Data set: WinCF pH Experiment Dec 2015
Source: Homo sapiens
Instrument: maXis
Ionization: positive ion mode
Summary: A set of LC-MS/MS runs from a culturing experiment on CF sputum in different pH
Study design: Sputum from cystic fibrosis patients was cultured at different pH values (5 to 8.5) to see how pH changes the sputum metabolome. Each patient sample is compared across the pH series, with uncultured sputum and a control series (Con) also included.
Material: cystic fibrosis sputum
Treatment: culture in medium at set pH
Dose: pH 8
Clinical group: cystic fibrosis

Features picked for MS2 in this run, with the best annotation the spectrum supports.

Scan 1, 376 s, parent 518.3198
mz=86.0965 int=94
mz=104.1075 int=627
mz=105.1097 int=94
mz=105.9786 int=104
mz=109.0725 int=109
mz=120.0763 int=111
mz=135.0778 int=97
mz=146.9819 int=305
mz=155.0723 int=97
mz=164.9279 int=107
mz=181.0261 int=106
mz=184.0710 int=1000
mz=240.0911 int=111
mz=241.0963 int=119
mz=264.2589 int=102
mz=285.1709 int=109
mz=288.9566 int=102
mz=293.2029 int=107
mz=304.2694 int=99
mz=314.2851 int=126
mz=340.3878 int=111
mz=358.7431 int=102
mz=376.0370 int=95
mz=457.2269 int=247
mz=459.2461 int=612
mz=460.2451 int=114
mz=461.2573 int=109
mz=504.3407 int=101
The ion is C24H50NNaO7P+. Class: Glycerophospholipids.
Assigned peaks: 459.2461 = C21H41NaO7P+ (C3H9N lost) | 314.2851 = C22H36N+ | 146.9819 = C2H5NaO4P+ | 135.0778 = C7H12NaO+ | 104.1075 = C5H14NO+ | 86.0965 = C5H12N+

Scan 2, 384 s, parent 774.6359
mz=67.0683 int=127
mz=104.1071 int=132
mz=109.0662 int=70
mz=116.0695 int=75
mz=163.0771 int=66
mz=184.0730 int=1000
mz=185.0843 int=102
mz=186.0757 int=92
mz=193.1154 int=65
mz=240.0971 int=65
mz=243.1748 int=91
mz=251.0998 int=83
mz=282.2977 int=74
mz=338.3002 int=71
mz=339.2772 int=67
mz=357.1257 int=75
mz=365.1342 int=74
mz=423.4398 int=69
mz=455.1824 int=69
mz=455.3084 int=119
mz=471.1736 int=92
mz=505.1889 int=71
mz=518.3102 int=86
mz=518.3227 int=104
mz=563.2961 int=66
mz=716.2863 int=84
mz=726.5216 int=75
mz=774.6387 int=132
Lipid: PC O-36:1 (C44H88NO7P, [M+H]+). Only the total of carbons and double bonds is known.
Assigned peaks: 455.3084 = C22H48O7P+ | 243.1748 = C17H23O+ | 240.0971 = C8H19NO5P+ | 116.0695 = C5H10NO2+ | 104.1071 = C5H14NO+

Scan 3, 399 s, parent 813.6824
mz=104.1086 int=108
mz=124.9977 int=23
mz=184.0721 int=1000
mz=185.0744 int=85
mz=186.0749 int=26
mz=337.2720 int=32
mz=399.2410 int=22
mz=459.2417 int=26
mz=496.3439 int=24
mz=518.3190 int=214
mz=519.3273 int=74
[M+H]+ of SM 42:2;O2, C47H93N2O6P (rule-based lipid annotation). Only the total of carbons and double bonds is known.
